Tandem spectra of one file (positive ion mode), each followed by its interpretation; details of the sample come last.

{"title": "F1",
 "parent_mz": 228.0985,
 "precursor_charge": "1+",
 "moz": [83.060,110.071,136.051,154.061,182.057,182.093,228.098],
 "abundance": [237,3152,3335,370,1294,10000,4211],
 "ion": ["","C5H8N3+","C6H6N3O+","","","C8H12N3O2+","C9H14N3O4+ (precursor)"]}
ID: C9H14N3O4+; most likely C9H13N3O4 as [M+H]+. No structure assigned. Class: Carboxylic acids and derivatives. tR 37 s.
Structure candidates for C9H13N3O4 [M+H]+, most likely first: 5% 3-hydroxypropionyl histidine, O=C(CCO)NC(Cc1cnc[nH]1)C(=O)O; 4% CC(O)C(=O)NC(Cc1cnc[nH]1)C(=O)O (in silico); 4% 2-(ethoxycarbonylamino)-3-(1H-imidazol-5-yl)propanoic acid, CCOC(=O)NC(Cc1cnc[nH]1)C(=O)O; 87% none of these

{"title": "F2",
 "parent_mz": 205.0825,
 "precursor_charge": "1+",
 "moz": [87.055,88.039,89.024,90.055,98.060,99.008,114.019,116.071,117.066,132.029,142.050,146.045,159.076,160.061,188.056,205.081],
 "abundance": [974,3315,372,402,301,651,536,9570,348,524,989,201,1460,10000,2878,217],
 "ion": ["C3H7N2O+","C3H6NO2+","","C3H8NO2+","","C4H3O3+","C4H4NO3+","C5H10NO2+","","C4H6NO4+","C6H8NO3+","","C6H11N2O3+","C6H10NO4+","C7H10NO5+","C7H13N2O5+ (precursor)"]}
ID: C7H13N2O5+; most likely C7H12N2O5 as [M+H]+. No structure assigned. Class: Carboxylic acids and derivatives. tR 45 s.
Structure candidates for C7H12N2O5 [M+H]+, most likely first: 15% CC(O)C(=O)NC(CC(N)=O)C(=O)O (in silico); 5% EOC-Asn, CCOC(=O)NC(CC(N)=O)C(=O)O; 80% none of these

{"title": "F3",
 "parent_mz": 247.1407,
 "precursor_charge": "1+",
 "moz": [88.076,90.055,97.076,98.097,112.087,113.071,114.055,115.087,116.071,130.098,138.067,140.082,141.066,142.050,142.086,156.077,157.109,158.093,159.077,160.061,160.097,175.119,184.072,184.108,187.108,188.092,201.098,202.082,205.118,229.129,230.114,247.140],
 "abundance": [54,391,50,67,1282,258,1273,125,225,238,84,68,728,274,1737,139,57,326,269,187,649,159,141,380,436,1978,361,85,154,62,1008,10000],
 "ion": ["","C3H8NO2+","","","C5H10N3+","C5H9N2O+","C5H8NO2+","C5H11N2O+","C5H10NO2+","C5H12N3O+","C6H8N3O+","","C6H9N2O2+","C6H8NO3+","C7H12NO2+","C6H10N3O2+","","C6H12N3O2+","C6H11N2O3+","C6H10NO4+","C7H14NO3+","C6H15N4O2+","C7H10N3O3+","C8H14N3O2+","C8H15N2O3+","C8H14NO4+","C7H13N4O3+","C7H12N3O4+","C8H17N2O4+","","C9H16N3O4+","C9H19N4O4+ (precursor)"]}
ID: C9H19N4O4+; most likely C9H18N4O4 as [M+H]+. No structure assigned. Class: Carboxylic acids and derivatives. tR 51 s.
Structure candidates for C9H18N4O4 [M+H]+, most likely first: 11% CCOC(=O)NC(CCCN=C(N)N)C(=O)O; 4% CC(O)C(=O)NC(CCCNC(=N)N)C(=O)O (in silico); 4% 3-hydroxypropionyl arginine, N=C(NCCCC(N)C(=O)O)NC(=O)CCO; 81% none of these

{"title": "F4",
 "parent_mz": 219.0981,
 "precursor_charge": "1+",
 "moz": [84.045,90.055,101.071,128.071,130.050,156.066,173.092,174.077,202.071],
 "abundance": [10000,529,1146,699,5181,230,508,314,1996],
 "ion": ["C4H6NO+","C3H8NO2+","C4H9N2O+","C6H10NO2+","C5H8NO3+","","C7H13N2O3+","","C8H12NO5+"]}
ID: C8H15N2O5+; most likely C8H14N2O5 as [M+H]+. No structure assigned. Class: Carboxylic acids and derivatives. tR 53 s.
Structure candidates for C8H14N2O5 [M+H]+, most likely first: 6% N-lactoylglutamine, CC(O)C(=O)NC(CCC(N)=O)C(=O)O; 4% 5-amino-2-[[(1R)-1-carboxyethyl]amino]-5-oxopentanoic acid, CC(NC(CCC(N)=O)C(=O)O)C(=O)O; 90% none of these

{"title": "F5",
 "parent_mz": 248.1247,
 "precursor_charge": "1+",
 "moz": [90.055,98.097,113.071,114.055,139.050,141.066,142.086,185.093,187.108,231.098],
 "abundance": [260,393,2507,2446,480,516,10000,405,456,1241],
 "ion": ["","","C5H9N2O+","C5H8NO2+","C6H7N2O2+","C6H9N2O2+","C7H12NO2+","C8H13N2O3+","C8H15N2O3+","C9H15N2O5+"]}
ID: C9H18N3O5+; most likely C9H17N3O5 as [M+H]+. No structure assigned. Class: Carboxylic acids and derivatives. tR 97 s.
Structure candidates for C9H17N3O5 [M+H]+, most likely first: 26% CC(NC(CCCNC(N)=O)C(=O)O)C(=O)O; 11% CCOC(=O)NC(CCCNC(N)=O)C(=O)O (in silico); 3% CC(O)C(=O)NC(CCCNC(N)=O)C(=O)O (in silico); 60% none of these

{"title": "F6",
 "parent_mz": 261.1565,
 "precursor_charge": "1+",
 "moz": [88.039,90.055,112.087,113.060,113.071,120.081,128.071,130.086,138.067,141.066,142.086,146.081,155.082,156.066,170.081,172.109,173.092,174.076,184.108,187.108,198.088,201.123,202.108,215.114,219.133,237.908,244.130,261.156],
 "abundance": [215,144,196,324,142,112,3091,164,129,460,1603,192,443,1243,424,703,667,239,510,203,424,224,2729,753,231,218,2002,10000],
 "ion": ["C3H6NO2+","C3H8NO2+","C5H10N3+","C6H9O2+","C5H9N2O+","","C6H10NO2+","C6H12NO2+","C6H8N3O+","C6H9N2O2+","C7H12NO2+","C6H12NO3+","C7H11N2O2+","C7H10NO3+","C8H12NO3+","C7H14N3O2+","C7H13N2O3+","C7H12NO4+","C8H14N3O2+","C8H15N2O3+","C8H12N3O3+","C9H17N2O3+","C9H16NO4+","C8H15N4O3+","","","C10H18N3O4+","C10H21N4O4+ (precursor)"]}
ID: C10H21N4O4+; most likely C10H20N4O4 as [M+H]+. No structure assigned. Class: Carboxylic acids and derivatives. tR 118 s.

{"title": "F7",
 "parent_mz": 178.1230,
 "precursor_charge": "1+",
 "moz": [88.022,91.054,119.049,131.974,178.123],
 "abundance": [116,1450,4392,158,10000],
 "ion": ["","C7H7+","C8H7O+","","C11H16NO+ (precursor)"]}
ID: Composition C11H16NO+; not identified further. tR 119 s.
Structure candidates for C11H16NO [M]+, most likely first: 51% trimethyl(phenacyl)azanium, C[N+](C)(C)CC(=O)c1ccccc1; 49% none of these

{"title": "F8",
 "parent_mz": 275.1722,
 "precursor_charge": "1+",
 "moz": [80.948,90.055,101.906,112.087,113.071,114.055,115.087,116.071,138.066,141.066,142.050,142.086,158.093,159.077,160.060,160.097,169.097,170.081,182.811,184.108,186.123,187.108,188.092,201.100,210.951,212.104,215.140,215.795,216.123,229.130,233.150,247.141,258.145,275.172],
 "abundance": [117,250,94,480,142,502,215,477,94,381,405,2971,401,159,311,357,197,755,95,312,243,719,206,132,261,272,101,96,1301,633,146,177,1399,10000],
 "ion": ["","C3H8NO2+","","C5H10N3+","C5H9N2O+","C5H8NO2+","C5H11N2O+","C5H10NO2+","","C6H9N2O2+","C6H8NO3+","C7H12NO2+","C6H12N3O2+","C6H11N2O3+","C6H10NO4+","C7H14NO3+","C8H13N2O2+","C8H12NO3+","","C8H14N3O2+","C8H16N3O2+","C8H15N2O3+","C8H14NO4+","","","C9H14N3O3+","","","C10H18NO4+","C9H17N4O3+","C10H21N2O4+","C9H19N4O4+","C11H20N3O4+","C11H23N4O4+ (precursor)"]}
ID: Composition C11H23N4O4+; not identified further. Class: Carboxylic acids and derivatives. tR 127 s.

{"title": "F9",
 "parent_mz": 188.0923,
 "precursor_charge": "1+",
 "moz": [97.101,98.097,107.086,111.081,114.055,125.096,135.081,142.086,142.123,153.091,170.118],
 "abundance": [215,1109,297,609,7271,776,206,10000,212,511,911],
 "ion": ["","C6H12N+","","C7H11O+","C5H8NO2+","","","C7H12NO2+","","",""]}
ID: C8H14NO4+; most likely C8H13NO4 as [M+H]+. No structure assigned. tR 137 s.

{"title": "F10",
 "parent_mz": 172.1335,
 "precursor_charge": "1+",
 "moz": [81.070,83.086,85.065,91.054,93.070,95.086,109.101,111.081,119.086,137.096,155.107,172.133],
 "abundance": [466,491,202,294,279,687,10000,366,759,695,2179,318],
 "ion": ["C6H9+","C6H11+","","","","C7H11+","C8H13+","","C9H11+","C9H13O+","C9H15O2+","C9H18NO2+ (precursor)"]}
ID: Composition C9H18NO2+; not identified further. tR 142 s.

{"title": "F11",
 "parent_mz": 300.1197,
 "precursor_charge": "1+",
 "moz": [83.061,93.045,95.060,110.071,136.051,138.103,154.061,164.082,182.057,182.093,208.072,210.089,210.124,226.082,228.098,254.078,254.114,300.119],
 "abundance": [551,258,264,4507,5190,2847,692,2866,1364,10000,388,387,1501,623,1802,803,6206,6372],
 "ion": ["C4H7N2+","","","C5H8N3+","C6H6N3O+","C7H12N3+","C6H8N3O2+","C8H10N3O+","C7H8N3O3+","C8H12N3O2+","","","C10H16N3O2+","C9H12N3O4+","C9H14N3O4+","C10H12N3O5+","C11H16N3O4+","C12H18N3O6+ (precursor)"]}
ID: C12H18N3O6+; most likely C12H17N3O6 as [M+H]+. No structure assigned. tR 145 s.

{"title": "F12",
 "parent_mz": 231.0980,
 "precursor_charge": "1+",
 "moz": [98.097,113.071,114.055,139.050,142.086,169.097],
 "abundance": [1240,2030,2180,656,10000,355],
 "ion": ["C6H12N+","C5H9N2O+","C5H8NO2+","C6H7N2O2+","C7H12NO2+",""]}
ID: Composition C9H15N2O5+; not identified further. Class: Carboxylic acids and derivatives. tR 147 s.

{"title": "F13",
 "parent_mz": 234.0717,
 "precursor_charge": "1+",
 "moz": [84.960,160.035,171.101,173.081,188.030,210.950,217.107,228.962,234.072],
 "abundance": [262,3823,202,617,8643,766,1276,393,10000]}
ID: No annotation. tR 150 s.

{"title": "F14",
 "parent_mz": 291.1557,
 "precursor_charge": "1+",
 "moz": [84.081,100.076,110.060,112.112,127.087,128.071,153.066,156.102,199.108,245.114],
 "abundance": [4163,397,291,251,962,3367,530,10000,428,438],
 "ion": ["C5H10N+","","","","C6H11N2O+","C6H10NO2+","C7H9N2O2+","C8H14NO2+","C9H15N2O3+","C10H17N2O5+"]}
ID: Composition C12H23N2O6+; not identified further. Class: Carboxylic acids and derivatives. tR 158 s.

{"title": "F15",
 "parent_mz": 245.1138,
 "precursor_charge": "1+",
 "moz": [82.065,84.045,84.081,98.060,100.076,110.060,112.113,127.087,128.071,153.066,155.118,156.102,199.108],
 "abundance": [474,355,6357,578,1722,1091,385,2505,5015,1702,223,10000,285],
 "ion": ["C5H8N+","","C5H10N+","C5H8NO+","C5H10NO+","C6H8NO+","","C6H11N2O+","C6H10NO2+","C7H9N2O2+","","C8H14NO2+",""]}
ID: Composition C10H17N2O5+; not identified further. Class: Carboxylic acids and derivatives. tR 159 s.

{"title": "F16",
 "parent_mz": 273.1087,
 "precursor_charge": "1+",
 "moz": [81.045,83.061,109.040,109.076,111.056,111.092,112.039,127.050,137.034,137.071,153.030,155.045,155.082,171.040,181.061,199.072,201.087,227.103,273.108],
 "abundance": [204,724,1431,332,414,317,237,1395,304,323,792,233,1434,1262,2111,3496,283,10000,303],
 "ion": ["","C4H7N2+","C5H5N2O+","","C5H7N2O+","","","C5H7N2O2+","","","C6H5N2O3+","","C7H11N2O2+","C6H7N2O4+","C8H9N2O3+","C8H11N2O4+","","C10H15N2O4+","C11H17N2O6+ (precursor)"]}
ID: C11H17N2O6+; most likely C11H16N2O6 as [M+H]+. No structure assigned. Class: Carboxylic acids and derivatives. tR 165 s.

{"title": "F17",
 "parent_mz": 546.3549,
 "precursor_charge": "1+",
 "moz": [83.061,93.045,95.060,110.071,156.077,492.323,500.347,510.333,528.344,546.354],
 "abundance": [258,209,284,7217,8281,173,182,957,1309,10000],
 "ion": ["","","","C5H8N3+","C6H10N3O2+","","","C30H44N3O4+","C30H46N3O5+","C30H48N3O6+ (precursor)"]}
ID: C30H48N3O6+; most likely C30H47N3O6 as [M+H]+. No structure assigned. Class: Steroids and steroid derivatives. tR 167 s.
Structure candidates for C30H47N3O6 [M+H]+, most likely first: 14% His-CA, CC(CCC(=O)NC(Cc1cnc[nH]1)C(=O)O)C1CCC2C3C(O)CC4CC(O)CCC4(C)C3CC(O)C12C; 8% His-bMCA, CC(CCC(=O)NC(Cc1cnc[nH]1)C(=O)O)C1CCC2C3C(O)C(O)C4CC(O)CCC4(C)C3CCC12C (in silico); 78% none of these

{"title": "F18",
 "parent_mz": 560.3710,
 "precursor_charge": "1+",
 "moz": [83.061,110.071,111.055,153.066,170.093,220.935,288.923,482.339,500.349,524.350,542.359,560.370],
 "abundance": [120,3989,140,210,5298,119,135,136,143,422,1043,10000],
 "ion": ["C4H7N2+","C5H8N3+","","","C7H12N3O2+","","","C29H44N3O3+","C29H46N3O4+","C31H46N3O4+","C31H48N3O5+","C31H50N3O6+ (precursor)"]}
ID: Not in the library, but it fragments like His-bMCA (CC(CCC(=O)NC(Cc1c[nH]cn1)C(=O)O)C1CCC2C3C(O)C(O)C4CC(O)CCC4(C)C3CCC12C) offset by +14.0157 = +CH2. So [M+H]+ of C31H49N3O6. Reads as one more CH2 (methylated form or homolog). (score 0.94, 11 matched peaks). tR 180 s.

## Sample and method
Acquired on: Q Exactive
Study design: Synthetic mixtures of conjugated bile acids were made by coupling eight bile acids with 22 amino acids. MS/MS spectra were acquired as reference standards for reverse metabolomics searches of public data.
Preparation in this study: Bile acids coupled to amino acids using ethyl chloroformate and triethylamine with NaHCO3 or NaOH; mixtures analysed by positive mode LC-MS/MS on a Q Exactive.
Run type: standard
Material: synthetic conjugated bile acid mixture (bile acids CA, CDCA, DCA, HDCA, UDCA, aMCA, bMCA, gMCA with amino acids)
Method: Q Exactive, positive mode LC-MS/MS
Dataset: Synthetic Conjugated Bile Acid Mixtures qexactive
Repository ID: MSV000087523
